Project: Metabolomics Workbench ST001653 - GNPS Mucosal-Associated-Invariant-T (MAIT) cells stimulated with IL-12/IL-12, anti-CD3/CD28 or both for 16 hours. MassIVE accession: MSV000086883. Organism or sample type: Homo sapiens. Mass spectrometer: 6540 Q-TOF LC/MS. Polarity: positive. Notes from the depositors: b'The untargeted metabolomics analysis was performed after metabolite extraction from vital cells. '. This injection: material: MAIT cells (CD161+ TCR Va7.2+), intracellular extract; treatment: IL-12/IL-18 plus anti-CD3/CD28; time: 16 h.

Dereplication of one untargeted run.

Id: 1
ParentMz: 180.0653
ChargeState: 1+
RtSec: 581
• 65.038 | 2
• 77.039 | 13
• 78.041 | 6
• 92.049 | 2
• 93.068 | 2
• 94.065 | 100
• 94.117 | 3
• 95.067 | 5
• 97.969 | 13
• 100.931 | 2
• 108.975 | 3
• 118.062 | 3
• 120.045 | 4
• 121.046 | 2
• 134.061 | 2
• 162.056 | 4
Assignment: Assigned ions: 162.056 C9H8NO2+, 94.065 C6H8N+, 77.039 C6H5+. Ion C9H10NO3+, likely [M+H]+ of C9H9NO3; structure open.
Structure candidates for C9H9NO3 [M+H]+, most likely first: 0.19 4-Acetamidobenzoic acid, CC(=O)Nc1ccc(C(=O)O)cc1; 0.81 something else

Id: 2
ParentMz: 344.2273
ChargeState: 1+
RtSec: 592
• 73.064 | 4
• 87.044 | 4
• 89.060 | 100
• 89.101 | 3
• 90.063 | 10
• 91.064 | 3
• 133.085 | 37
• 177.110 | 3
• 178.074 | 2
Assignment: Assigned ions: 133.085 C6H13O3+, 89.060 C4H9O2+, 87.044 C4H7O2+. heptaethylene glycol, OCCOCCOCCOCCOCCOCCOCCO; C14H30O8, [M+NH4]+. No standard was run. Class: Organooxygen compounds.
Structure candidates for C14H30O8 [M+NH4]+, most likely first: 0.93 heptaethylene glycol, OCCOCCOCCOCCOCCOCCOCCO; 0.07 something else

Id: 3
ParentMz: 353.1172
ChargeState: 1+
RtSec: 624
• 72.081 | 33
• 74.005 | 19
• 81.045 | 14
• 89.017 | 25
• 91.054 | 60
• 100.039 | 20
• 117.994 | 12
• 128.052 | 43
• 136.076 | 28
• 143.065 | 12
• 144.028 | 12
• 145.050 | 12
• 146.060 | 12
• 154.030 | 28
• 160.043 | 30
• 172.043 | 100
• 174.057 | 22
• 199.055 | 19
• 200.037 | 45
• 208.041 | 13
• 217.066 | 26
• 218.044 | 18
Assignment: Main product ions: 200.037 C8H10NO3S+, 172.043 C7H10NO2S+, 160.043 C6H10NO2S+, 128.052 C6H10NS+, 91.054 C7H7+, 72.081 C4H10N+. Ion C16H21N2O5S+, likely [M+H]+ of C16H20N2O5S; structure open. Class: Carboxylic acids and derivatives.
Structure candidates for C16H20N2O5S [M+H]+, most likely first: 0.33 Benzylpenicilloic acid, CC1(C)SC(C(NC(=O)Cc2ccccc2)C(=O)O)NC1C(=O)O; 0.14 CC1(C)C(C(=O)O)N2C(=O)C(NC(=O)Cc3ccccc3)C2[SH]1O; 0.53 something else

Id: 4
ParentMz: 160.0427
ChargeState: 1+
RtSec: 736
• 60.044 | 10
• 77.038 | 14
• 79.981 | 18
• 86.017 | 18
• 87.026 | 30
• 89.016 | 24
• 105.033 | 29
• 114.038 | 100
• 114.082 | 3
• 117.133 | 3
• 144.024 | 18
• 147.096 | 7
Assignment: Peaks explained: 114.038 C5H8NS+, 87.026 C4H7S+, 77.038 C6H5+. Ion C6H10NO2S+, likely [M+H]+ of C6H9NO2S; structure open.

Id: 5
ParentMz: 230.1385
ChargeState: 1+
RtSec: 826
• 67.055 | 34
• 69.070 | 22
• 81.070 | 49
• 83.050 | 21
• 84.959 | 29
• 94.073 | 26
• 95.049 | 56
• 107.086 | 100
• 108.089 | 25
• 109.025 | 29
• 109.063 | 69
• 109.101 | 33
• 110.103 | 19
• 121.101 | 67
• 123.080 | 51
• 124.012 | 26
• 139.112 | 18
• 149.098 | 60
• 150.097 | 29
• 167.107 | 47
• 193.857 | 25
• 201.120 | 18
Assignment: Peaks explained: 121.101 C9H13+, 107.086 C8H11+. The ion is C11H20NO4+.

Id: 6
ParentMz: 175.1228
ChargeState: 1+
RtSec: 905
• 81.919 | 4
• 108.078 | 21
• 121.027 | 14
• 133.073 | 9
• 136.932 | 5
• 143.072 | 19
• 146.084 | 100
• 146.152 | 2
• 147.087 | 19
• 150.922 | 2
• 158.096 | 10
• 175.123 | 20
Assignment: Ion C11H15N2+, likely [M+H]+ of C11H14N2; structure open.

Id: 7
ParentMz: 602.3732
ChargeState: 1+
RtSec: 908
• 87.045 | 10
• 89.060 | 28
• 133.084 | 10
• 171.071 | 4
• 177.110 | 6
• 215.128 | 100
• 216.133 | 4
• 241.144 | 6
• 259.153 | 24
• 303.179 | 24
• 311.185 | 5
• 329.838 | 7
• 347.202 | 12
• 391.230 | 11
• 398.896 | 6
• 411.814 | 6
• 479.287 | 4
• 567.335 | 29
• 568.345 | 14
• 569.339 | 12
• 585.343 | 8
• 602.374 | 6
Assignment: Fragment formulas: 567.335 C27H51O12+, 259.153 C13H23O5+, 215.128 C11H19O4+, 89.060 C4H9O2+. Ion C27H56NO13+, likely [M+NH4]+ of C27H52O13; structure open.
Structure candidates for C27H52O13 [M+NH4]+, most likely first: 0.15 O=C(O)CCCCCCCC(=O)OCCOCCOCCOCCOCCOCCOCCOCCOCCO (in silico); 0.07 O=C(CCCCCCCC(=O)OCCOCCOCCOCCOCCO)OCCOCCOCCOCCO (in silico); 0.78 something else

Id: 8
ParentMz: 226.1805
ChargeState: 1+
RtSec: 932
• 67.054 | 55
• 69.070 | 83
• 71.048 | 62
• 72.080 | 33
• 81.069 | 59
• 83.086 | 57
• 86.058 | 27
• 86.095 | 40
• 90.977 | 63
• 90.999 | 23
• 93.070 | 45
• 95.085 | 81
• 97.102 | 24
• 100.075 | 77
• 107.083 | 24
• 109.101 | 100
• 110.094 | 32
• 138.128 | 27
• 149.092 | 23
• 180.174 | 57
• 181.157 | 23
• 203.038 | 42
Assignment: Fragment formulas: 109.101 C8H13+, 95.085 C7H11+, 81.069 C6H9+, 69.070 C5H9+. The ion is C13H24NO2+.

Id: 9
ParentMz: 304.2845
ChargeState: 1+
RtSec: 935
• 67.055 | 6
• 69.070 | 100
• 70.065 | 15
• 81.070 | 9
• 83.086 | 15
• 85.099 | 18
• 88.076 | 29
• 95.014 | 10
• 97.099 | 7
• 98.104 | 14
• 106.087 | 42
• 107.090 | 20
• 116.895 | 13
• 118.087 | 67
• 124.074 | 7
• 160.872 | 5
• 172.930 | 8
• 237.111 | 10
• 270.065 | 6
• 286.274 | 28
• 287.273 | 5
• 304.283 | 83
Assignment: Fragments: 118.087 C5H12NO2+, 69.070 C5H9+. The ion is C17H38NO3+.

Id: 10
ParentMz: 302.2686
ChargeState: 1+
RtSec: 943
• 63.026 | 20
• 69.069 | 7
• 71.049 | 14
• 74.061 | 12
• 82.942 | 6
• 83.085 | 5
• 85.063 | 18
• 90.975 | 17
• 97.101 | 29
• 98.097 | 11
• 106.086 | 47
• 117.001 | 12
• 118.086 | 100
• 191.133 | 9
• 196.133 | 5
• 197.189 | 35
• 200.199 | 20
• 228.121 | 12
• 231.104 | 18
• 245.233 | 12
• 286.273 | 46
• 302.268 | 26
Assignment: Main product ions: 197.189 C13H25O+, 118.086 C5H12NO2+, 106.086 C4H12NO2+, 97.101 C7H13+. The ion is C17H36NO3+.

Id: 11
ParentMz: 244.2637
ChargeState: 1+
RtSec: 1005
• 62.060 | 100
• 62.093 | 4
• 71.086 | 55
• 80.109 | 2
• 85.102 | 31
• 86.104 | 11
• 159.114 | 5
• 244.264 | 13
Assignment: Peaks explained: 85.102 C6H13+, 71.086 C5H11+, 62.060 C2H8NO+. Ion C15H34NO+, likely [M+H]+ of C15H33NO; structure open.
Structure candidates for C15H33NO [M+H]+, most likely first: 0.21 2-(tridecan-2-ylamino)ethanol, CCCCCCCCCCCC(C)NCCO; 0.07 1-(tridecan-2-ylamino)ethanol, CCCCCCCCCCCC(C)NC(C)O; 0.72 something else

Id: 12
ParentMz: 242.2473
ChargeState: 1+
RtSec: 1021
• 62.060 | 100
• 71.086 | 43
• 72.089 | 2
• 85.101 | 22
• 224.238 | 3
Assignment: Assigned ions: 85.101 C6H13+, 71.086 C5H11+, 62.060 C2H8NO+. The ion is C15H32NO+.

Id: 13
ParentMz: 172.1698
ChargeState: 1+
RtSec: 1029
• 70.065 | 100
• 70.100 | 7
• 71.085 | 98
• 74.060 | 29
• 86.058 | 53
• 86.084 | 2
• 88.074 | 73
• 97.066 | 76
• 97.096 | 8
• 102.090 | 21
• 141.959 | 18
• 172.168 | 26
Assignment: Ion C10H22NO+, likely [M+H]+ of C10H21NO; structure open.
Structure candidates for C10H21NO [M+H]+, most likely first: 0.14 Decanamide, CCCCCCCCCC(N)=O; 0.09 WS-23, CNC(=O)C(C)(C(C)C)C(C)C; 0.77 something else

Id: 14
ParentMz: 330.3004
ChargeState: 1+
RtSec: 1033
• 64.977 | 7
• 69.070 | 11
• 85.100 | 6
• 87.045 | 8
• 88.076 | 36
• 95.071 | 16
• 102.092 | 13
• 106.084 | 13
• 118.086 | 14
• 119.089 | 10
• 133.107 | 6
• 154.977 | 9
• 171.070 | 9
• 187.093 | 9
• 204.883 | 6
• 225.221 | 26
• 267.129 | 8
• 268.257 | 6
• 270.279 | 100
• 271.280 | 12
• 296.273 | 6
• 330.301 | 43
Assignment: Main product ions: 270.279 C17H36NO+, 225.221 C15H29O+, 118.086 C5H12NO2+, 88.076 C4H10NO+, 69.070 C5H9+. The ion is C19H40NO3+.
Structure candidates for C19H36O3 [M+NH4]+, most likely first: 0.11 3-oxo-nonadecanoic acid, CCCCCCCCCCCCCCCCC(=O)CC(=O)O; 0.89 something else

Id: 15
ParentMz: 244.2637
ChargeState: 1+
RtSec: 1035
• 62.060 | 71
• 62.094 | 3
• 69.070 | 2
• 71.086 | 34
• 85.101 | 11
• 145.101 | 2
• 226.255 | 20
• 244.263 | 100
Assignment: Main product ions: 71.086 C5H11+, 62.060 C2H8NO+. Ion C15H34NO+, likely [M+H]+ of C15H33NO; structure open.
Structure candidates for C15H33NO [M+H]+, most likely first: 0.21 2-(tridecan-2-ylamino)ethanol, CCCCCCCCCCCC(C)NCCO; 0.07 1-(tridecan-2-ylamino)ethanol, CCCCCCCCCCCC(C)NC(C)O; 0.72 something else

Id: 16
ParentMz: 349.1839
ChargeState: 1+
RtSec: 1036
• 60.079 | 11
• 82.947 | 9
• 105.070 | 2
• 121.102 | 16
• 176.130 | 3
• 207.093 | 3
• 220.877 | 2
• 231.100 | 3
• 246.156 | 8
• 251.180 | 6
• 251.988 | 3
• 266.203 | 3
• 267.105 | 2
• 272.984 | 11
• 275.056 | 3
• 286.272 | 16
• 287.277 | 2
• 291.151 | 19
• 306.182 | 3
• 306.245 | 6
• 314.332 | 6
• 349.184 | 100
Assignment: Unassigned.

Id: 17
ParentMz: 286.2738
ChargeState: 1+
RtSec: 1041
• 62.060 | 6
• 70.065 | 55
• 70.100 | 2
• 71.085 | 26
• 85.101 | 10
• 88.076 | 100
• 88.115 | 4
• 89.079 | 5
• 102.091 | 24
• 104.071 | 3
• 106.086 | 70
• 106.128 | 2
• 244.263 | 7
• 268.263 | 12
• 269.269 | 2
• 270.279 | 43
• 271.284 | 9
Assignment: Assigned ions: 268.263 C17H34NO+, 71.085 C5H11+. The ion is C17H36NO2+.

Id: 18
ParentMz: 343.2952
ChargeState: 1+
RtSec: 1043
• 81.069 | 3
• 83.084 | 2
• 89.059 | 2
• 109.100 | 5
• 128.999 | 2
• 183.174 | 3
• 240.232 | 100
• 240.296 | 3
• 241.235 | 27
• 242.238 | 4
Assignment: The ion is C19H39N2O3+. Class: Carboxylic acids and derivatives.

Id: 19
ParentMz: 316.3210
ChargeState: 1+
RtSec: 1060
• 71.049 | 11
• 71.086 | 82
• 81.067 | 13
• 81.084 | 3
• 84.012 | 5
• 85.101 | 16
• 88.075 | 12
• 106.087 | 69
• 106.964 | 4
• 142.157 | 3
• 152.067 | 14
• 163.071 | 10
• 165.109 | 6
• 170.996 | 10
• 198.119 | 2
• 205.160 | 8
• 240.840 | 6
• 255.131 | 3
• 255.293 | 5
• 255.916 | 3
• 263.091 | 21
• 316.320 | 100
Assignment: Fragment formulas: 106.087 C4H12NO2+, 88.075 C4H10NO+, 85.101 C6H13+, 71.086 C5H11+, 71.049 C4H7O+. The ion is C19H42NO2+. Class: Fatty Acyls.
Structure candidates for C19H38O2 [M+NH4]+, most likely first: 0.30 FA 19:0, CCCCCCCCCCCCCCCCCCC(=O)O; 0.25 Methyl stearate, CCCCCCCCCCCCCCCCCC(=O)OC; 0.45 something else

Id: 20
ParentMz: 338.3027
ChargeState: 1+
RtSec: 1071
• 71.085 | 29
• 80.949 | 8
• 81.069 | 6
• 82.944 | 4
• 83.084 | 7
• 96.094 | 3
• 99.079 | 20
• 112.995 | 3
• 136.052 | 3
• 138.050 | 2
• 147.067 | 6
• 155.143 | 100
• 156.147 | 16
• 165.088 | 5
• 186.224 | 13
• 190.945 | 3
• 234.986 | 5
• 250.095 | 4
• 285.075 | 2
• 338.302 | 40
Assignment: The ion is C19H41NNaO2+. Another ion of the same compound would help confirm this.

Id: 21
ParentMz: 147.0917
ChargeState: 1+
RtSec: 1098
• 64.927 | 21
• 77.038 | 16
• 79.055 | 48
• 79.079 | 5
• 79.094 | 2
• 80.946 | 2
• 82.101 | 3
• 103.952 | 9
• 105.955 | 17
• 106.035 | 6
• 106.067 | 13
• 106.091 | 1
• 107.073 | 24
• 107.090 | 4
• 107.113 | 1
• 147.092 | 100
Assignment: Main product ions: 79.055 C6H7+, 77.038 C6H5+. Ion C9H11N2+, likely [M+H]+ of C9H10N2; structure open.
Structure candidates for C9H10N2 [M+H]+, most likely first: 0.06 2,6-dimethyl-1H-benzimidazole, Cc1ccc2nc(C)[nH]c2c1; 0.04 2-[1-(cyanomethyl)cyclopent-3-en-1-yl]acetonitrile, N#CCC1(CC#N)CC=CC1; 0.90 something else

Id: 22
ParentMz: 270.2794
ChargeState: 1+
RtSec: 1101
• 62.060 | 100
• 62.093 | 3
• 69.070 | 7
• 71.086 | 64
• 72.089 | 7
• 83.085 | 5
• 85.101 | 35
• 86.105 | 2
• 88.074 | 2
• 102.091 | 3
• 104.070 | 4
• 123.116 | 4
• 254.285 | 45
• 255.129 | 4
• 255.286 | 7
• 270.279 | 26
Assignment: Peaks explained: 85.101 C6H13+, 71.086 C5H11+, 62.060 C2H8NO+. Ion C17H36NO+, likely [M+H]+ of C17H35NO; structure open.

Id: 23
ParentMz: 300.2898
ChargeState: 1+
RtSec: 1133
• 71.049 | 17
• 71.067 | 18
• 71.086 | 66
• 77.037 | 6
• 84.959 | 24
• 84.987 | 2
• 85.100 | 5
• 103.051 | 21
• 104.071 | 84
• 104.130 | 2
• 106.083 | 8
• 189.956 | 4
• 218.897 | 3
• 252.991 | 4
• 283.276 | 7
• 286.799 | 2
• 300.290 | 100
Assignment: The ion is C18H38NO2+.
Structure candidates for C18H38NO2 [M]+, most likely first: 0.17 laurcetium, CCCCCCCCCCCC[N+](C)(C)CC(=O)OCC; 0.04 carboxymethyl-dimethyl-tetradecylazanium, CCCCCCCCCCCCCC[N+](C)(C)CC(=O)O; 0.79 something else

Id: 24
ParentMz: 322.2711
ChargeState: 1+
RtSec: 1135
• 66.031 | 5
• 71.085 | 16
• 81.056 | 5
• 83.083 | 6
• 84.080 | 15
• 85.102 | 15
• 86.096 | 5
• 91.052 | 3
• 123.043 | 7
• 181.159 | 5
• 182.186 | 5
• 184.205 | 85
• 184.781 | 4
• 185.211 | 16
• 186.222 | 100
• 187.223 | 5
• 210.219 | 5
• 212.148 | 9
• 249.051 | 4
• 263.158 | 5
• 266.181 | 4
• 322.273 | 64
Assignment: The ion is C18H37NNaO2+. Another ion of the same compound would help confirm this.

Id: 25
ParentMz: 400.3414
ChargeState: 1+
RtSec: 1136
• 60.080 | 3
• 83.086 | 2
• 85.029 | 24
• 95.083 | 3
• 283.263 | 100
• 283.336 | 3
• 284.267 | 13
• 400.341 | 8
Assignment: Fragments: 283.263 C18H35O2+, 85.029 C4H5O2+. The ion is C23H46NO4+.
